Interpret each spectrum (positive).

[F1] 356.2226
[177.091,0.19] (C11H13O2+)|[200.071,1.00] (C12H10NO2+)|[214.086,0.07] (C13H12NO2+)|[228.102,0.06] (C14H14NO2+)|[242.118,0.07] (C15H16NO2+)|[338.212,0.13] (C22H28NO2+ (H2O lost))|[356.222,0.79] (precursor)
-> Composition C22H30NO3+; not identified further. Likely class: Pyridines and derivatives. Retention 5.3 min.

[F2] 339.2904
[79.055,0.08] (C6H7+)|[81.070,0.39] (C6H9+)|[83.086,0.25] (C6H11+)|[85.101,0.05] (C6H13+)|[93.070,0.15] (C7H9+)|[95.086,0.43] (C7H11+)|[96.880,0.03]|[97.101,0.38] (C7H13+)|[107.086,0.19] (C8H11+)|[109.101,0.25] (C8H13+)|[111.117,0.06] (C8H15+)|[121.101,0.22] (C9H13+)|[123.117,0.06] (C9H15+)|[135.117,0.20] (C10H15+)|[139.112,0.04] (C9H15O+)|[149.133,0.13] (C11H17+)|[163.149,0.04] (C12H19+)|[213.026,0.03]|[281.979,0.04]|[339.290,1.00] (precursor)
-> Ion C21H39O3+, likely [M+H-H2O]+ of C21H40O4; structure open. Likely class: Glycerolipids. Retention 5.4 min.

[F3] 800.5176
[79.054,0.04] (C6H7+)|[81.070,0.05] (C6H9+)|[86.097,0.42] (C5H12N+)|[93.070,0.08] (C7H9+)|[95.086,0.08] (C7H11+)|[146.982,1.00] (C2H5NaO4P+)|[184.073,0.18]|[617.454,0.70]|[741.445,0.22] (C41H67NaO8P+ (C3H9N lost))|[800.517,0.18] (precursor)
-> Ion C44H76NNaO8P+, likely [M+Na]+ of C44H76NO8P; structure open. Likely class: Glycerophospholipids. Retention 5.4 min.

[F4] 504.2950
[93.070,0.04] (C7H9+)|[95.086,0.05] (C7H11+)|[109.101,0.25] (C8H13+)|[119.086,0.05] (C9H11+)|[121.101,0.18] (C9H13+)|[127.112,0.04] (C8H15O+)|[139.112,0.05] (C9H15O+)|[161.132,0.06] (C12H17+)|[195.029,1.00] (C9H7O5+)|[201.164,0.09] (C15H21+)|[219.175,0.07] (C15H23O+)|[233.045,0.04] (C12H9O5+)|[235.060,0.05] (C12H11O5+)|[237.184,0.13] (C15H25O2+)|[249.076,0.05] (C13H13O5+)|[251.092,0.21] (C13H15O5+)|[273.075,0.04] (C15H13O5+)|[277.071,0.04] (C14H13O6+)|[333.133,0.23] (C18H21O6+)|[469.257,0.04] (C28H37O6+ (H2O + NH3 lost))|[487.267,0.08]
-> Ion C28H42NO7+, likely [M+NH4]+ of C28H38O7; structure open. Retention 5.4 min.
Candidates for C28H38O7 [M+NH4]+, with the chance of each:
Macrocarpal N, CC(=O)CCC1C(C2C(=O)CCC2(C)C(CC(C)C)c2c(O)c(C=O)c(O)c(C=O)c2O)C1(C)C (0.19)
none of these (0.81)

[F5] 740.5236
[81.070,0.07] (C6H9+)|[86.097,0.10] (C5H12N+)|[93.070,0.04] (C7H9+)|[95.085,0.07] (C7H11+)|[125.000,0.06] (C2H6O4P+)|[184.073,1.00] (C5H15NO4P+)|[306.278,0.31] (C20H36NO+)|[308.294,0.07] (C20H38NO+)|[337.273,0.07] (C21H37O3+)|[597.489,0.08] (C39H65O4+)|[599.502,0.09] (C39H67O4+)
-> Composition C41H75NO8P+; not identified further. Likely class: Glycerophospholipids. Retention 5.4 min.

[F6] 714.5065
[79.054,0.09] (C6H7+)|[81.070,0.19] (C6H9+)|[83.086,0.07] (C6H11+)|[85.101,0.06] (C6H13+)|[91.054,0.06] (C7H7+)|[93.070,0.15] (C7H9+)|[95.086,0.23] (C7H11+)|[107.085,0.10] (C8H11+)|[109.101,0.12] (C8H13+)|[121.101,0.11] (C9H13+)|[123.117,0.05] (C9H15+)|[135.117,0.06] (C10H15+)|[184.073,0.05] (C5H15NO4P+)|[239.237,0.05] (C16H31O+)|[304.263,0.06] (C20H34NO+)|[573.487,1.00] (C37H65O4+)
-> Composition C39H73NO8P+; not identified further. Likely class: Glycerophospholipids. Retention 5.4 min.

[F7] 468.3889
[85.101,0.17] (C6H13+)|[89.060,1.00]|[102.092,0.16]|[133.086,0.45]|[169.026,0.04]|[177.112,0.15]|[194.044,0.16]|[195.028,0.05]|[257.248,0.05] (C16H33O2+)|[283.175,0.08] (C12H27O7+)|[303.202,0.04]|[311.294,0.53]|[328.320,0.08]|[339.289,0.08] (C21H39O3+)|[368.353,0.57] (C23H46NO2+)|[451.365,0.16]
-> Composition C24H54NO7+; not identified further. Likely class: Organooxygen compounds. Retention 5.5 min.

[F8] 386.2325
[182.045,0.05] (C8H8NO4+)|[194.045,1.00] (C9H8NO4+)|[250.107,0.71] (C13H16NO4+)|[386.233,0.22] (precursor)
-> Ion C23H32NO4+, likely [M+H]+ of C23H31NO4; structure open. Retention 5.6 min.

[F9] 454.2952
[149.132,0.05] (C11H17+)|[194.045,1.00] (C9H8NO4+)|[250.107,0.64] (C13H16NO4+)|[259.242,0.11] (C19H31+)|[454.294,0.10] (precursor)
-> Formula C28H39NO4 ([M+H]+), rings plus double bonds: 10. No structure assigned. Retention 5.7 min.

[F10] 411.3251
[81.070,0.05] (C6H9+)|[83.086,0.11] (C6H11+)|[95.086,0.08] (C7H11+)|[109.101,0.08] (C8H13+)|[173.096,0.72] (C12H13O+)|[175.112,0.20] (C12H15O+)|[191.107,1.00] (C12H15O2+)|[213.127,0.08] (C15H17O+)|[215.143,0.12] (C15H19O+)|[393.315,0.34] (C28H41O+ (H2O lost))|[411.326,0.48] (precursor)
-> Composition C28H43O2+; not identified further. Likely class: Steroids and steroid derivatives. Retention 5.9 min.

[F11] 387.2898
[81.070,0.30] (C6H9+)|[86.877,0.06]|[93.070,0.11] (C7H9+)|[95.085,0.12] (C7H11+)|[105.069,0.07] (C8H9+)|[109.101,0.10] (C8H13+)|[121.101,0.08] (C9H13+)|[137.132,0.07] (C10H17+)|[160.835,0.08]|[167.107,0.27] (C10H15O2+)|[195.102,0.38] (C11H15O3+)|[197.797,0.07]|[198.991,0.06]|[251.164,1.00] (C15H23O3+)|[253.206,0.07]
-> Ion C25H39O3+, likely [M+H]+ of C25H38O3; structure open. Retention 5.9 min.
Candidates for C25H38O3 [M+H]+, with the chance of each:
CC(C)CC(CC1=CCC2CC1C2(C)C)C1C(=O)C(C)(C)C(=O)C(C)(C)C1=O (0.15)
C=CC1(CCC=C(C)C)CC(CC(C)C)C2=C(O1)C(C)(C)C(=O)C(C)(C)C2=O (0.09)
CC(C)CC1CC2(CCC3CC2C3(C)C)OC2=C1C(=O)C(C)(C)C(=O)C2(C)C (0.08)
CC(C)CC1CC2(CC3CC(C2)C3(C)C)OC2=C1C(=O)C(C)(C)C(=O)C2(C)C (0.06)
CC(C)CC1C2=C(OC3(C)C=CC(C(C)C)CC13)C(C)(C)C(=O)C(C)(C)C2=O (0.05)
none of these (0.57)

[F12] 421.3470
[81.070,0.05] (C6H9+)|[93.069,0.04] (C7H9+)|[95.086,0.14] (C7H11+)|[109.101,0.06] (C8H13+)|[119.086,0.07] (C9H11+)|[121.101,0.08] (C9H13+)|[123.118,0.04]|[135.117,0.04] (C10H15+)|[159.117,0.06] (C12H15+)|[173.132,0.33] (C13H17+)|[175.148,0.20] (C13H19+)|[199.148,0.05] (C15H19+)|[217.159,1.00] (C15H21O+)|[217.193,0.05]|[421.347,0.25] (precursor)
-> Composition C30H45O+; not identified further. Likely class: Prenol lipids. Retention 6.3 min.

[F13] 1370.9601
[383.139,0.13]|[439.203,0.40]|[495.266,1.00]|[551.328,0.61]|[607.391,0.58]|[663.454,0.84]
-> Not annotated. Retention 7.6 min.

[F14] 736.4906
[79.055,0.06] (C6H7+)|[81.070,0.12] (C6H9+)|[93.070,0.15] (C7H9+)|[95.085,0.21] (C7H11+)|[107.086,0.05] (C8H11+)|[120.966,0.78]|[121.101,0.12] (C9H13+)|[134.982,0.12] (CH5NaO4P+)|[164.008,1.00] (C2H8NNaO4P+)|[304.263,0.04] (C20H34NO+)|[573.487,0.24]|[595.471,0.78]|[624.504,0.13]|[693.452,0.23]|[736.490,0.24] (precursor)
-> Ion C39H72NNaO8P+, likely [M+Na]+ of C39H72NO8P; structure open. Likely class: Glycerophospholipids. Retention 7.7 min.

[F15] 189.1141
[107.060,0.02] (C6H7N2+ (C4H6N2 lost))|[118.949,0.03]|[119.957,0.02]|[120.965,0.03]|[121.076,0.01] (C7H9N2+ (C3H4N2 lost))|[131.061,0.01] (C8H7N2+ (C2H6N2 lost))|[136.960,0.02]|[147.092,0.02] (C9H11N2+ (CH2N2 lost))|[148.087,0.09] (C8H10N3+ (C2H3N lost))|[149.071,0.03]|[161.107,0.01]|[162.102,0.01] (C9H12N3+ (HCN lost))|[172.087,0.17] (C10H10N3+ (NH3 lost))|[189.114,1.00] (precursor)
-> Composition C10H13N4+; not identified further. Retention 7.7 min.

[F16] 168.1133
[85.076,0.04] (C4H9N2+ (C4H5NO lost))|[86.060,0.16] (C4H8NO+ (C4H6N2 lost))|[97.076,0.06] (C5H9N2+ (C3H5NO lost))|[109.076,1.00] (C6H9N2+ (C2H5NO lost))|[110.060,0.10] (C6H8NO+ (C2H6N2 lost))|[123.092,0.04] (C7H11N2+ (CH3NO lost))|[126.067,0.07] (C5H8N3O+ (C3H6 lost))|[126.077,0.05]|[126.085,0.04]|[126.102,0.24] (C6H12N3+ (C2H2O lost))|[126.127,0.04]|[127.087,0.11] (C6H11N2O+ (C2H3N lost))|[150.102,0.09] (C8H12N3+ (H2O lost))|[151.087,0.08] (C8H11N2O+ (NH3 lost))|[168.113,0.54] (precursor)
-> Ion C8H14N3O+, likely [M+H]+ of C8H13N3O; structure open. Retention 7.7 min.

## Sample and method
Sample origin: Cucumis melo
Acquired on: q-exactive
Treatment: untreated seeds (control)
Material: root
Time: 45 days plant
Data set: Bacterized plants 2 - control and 3610
